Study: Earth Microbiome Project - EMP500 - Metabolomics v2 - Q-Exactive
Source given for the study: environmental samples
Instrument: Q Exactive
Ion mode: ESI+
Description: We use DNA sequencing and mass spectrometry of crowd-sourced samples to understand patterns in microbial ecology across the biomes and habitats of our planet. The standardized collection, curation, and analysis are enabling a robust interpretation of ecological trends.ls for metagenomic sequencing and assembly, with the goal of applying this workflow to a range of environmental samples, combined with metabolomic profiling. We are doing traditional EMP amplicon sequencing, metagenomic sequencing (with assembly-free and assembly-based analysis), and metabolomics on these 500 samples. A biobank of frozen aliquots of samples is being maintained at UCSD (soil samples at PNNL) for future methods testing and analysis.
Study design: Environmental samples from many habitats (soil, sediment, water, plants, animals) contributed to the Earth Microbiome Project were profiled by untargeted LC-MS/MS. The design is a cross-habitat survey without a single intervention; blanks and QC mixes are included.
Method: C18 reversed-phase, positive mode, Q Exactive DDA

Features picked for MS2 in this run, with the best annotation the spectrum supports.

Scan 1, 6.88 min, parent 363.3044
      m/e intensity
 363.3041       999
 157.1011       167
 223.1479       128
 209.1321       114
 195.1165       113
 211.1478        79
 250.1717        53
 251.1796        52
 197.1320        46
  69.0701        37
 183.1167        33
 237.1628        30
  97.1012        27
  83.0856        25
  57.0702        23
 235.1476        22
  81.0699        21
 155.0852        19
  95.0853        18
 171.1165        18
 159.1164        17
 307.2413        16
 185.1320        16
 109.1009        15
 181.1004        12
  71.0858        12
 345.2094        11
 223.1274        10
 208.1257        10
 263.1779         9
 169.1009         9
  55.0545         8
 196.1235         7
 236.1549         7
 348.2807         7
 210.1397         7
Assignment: Ion formula C27H39+; adduct and structure open. Confidence 0.91.
Peak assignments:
m/z 363.3041 C27H39+ precursor
m/z 307.2413 C23H31+ loss of C4H8
m/z 251.1796 C19H23+
m/z 250.1717 C19H22+•
m/z 237.1628 C18H21+
m/z 235.1476 C18H19+
m/z 223.1479 C17H19+
m/z 211.1478 C16H19+
m/z 209.1321 C16H17+
m/z 197.1320 C15H17+
m/z 195.1165 C15H15+
m/z 185.1320 C14H17+
m/z 183.1167 C14H15+
m/z 181.1004 C14H13+
m/z 171.1165 C13H15+
m/z 169.1009 C13H13+
m/z 159.1164 C12H15+
m/z 157.1011 C12H13+
m/z 155.0852 C12H11+
m/z 109.1009 C8H13+
m/z 97.1012 C7H13+
m/z 95.0853 C7H11+
m/z 83.0856 C6H11+
m/z 81.0699 C6H9+
m/z 71.0858 C5H11+
m/z 69.0701 C5H9+
m/z 57.0702 C4H9+
m/z 55.0545 C4H7+

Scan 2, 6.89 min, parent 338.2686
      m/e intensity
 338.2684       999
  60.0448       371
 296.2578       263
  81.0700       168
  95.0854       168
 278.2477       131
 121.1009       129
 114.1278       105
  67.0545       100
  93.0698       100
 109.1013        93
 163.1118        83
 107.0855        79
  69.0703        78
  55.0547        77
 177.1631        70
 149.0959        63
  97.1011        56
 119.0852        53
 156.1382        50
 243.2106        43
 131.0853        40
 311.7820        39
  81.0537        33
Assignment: Ion formula C20H36NO3+; adduct and structure open. Confidence 1.00.
Peak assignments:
m/z 338.2684 C20H36NO3+ precursor
m/z 296.2578 C18H34NO2+ loss of C2H2O
m/z 278.2477 C18H32NO+ loss of C2H4O2
m/z 243.2106 C18H27+ loss of C2H9NO3
m/z 177.1631 C13H21+
m/z 163.1118 C11H15O+
m/z 156.1382 C9H18NO+
m/z 149.0959 C10H13O+
m/z 131.0853 C10H11+
m/z 121.1009 C9H13+
m/z 119.0852 C9H11+
m/z 114.1278 C7H16N+
m/z 109.1013 C8H13+
m/z 107.0855 C8H11+
m/z 97.1011 C7H13+
m/z 95.0854 C7H11+
m/z 93.0698 C7H9+
m/z 81.0700 C6H9+
m/z 69.0703 C5H9+
m/z 67.0545 C5H7+
m/z 60.0448 C2H6NO+
m/z 55.0547 C4H7+

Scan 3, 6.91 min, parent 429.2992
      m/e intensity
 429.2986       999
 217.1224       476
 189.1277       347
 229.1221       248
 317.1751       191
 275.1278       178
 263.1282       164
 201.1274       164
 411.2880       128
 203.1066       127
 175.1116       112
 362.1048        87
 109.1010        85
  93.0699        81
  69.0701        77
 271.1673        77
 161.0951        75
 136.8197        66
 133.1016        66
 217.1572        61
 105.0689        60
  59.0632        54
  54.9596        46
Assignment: Ion formula C27H41O4+; adduct and structure open. Confidence 0.98.
Peak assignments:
m/z 429.2986 C27H41O4+ precursor
m/z 411.2880 C27H39O3+ loss of H2O
m/z 317.1751 C19H25O4+
m/z 275.1278 C16H19O4+
m/z 263.1282 C15H19O4+
m/z 229.1221 C15H17O2+
m/z 217.1224 C14H17O2+
m/z 203.1066 C13H15O2+
m/z 201.1274 C14H17O+
m/z 189.1277 C13H17O+
m/z 175.1116 C12H15O+
m/z 161.0951 C11H13O+
m/z 133.1016 C10H13+
m/z 109.1010 C8H13+
m/z 105.0689 C8H9+
m/z 93.0699 C7H9+
m/z 69.0701 C5H9+
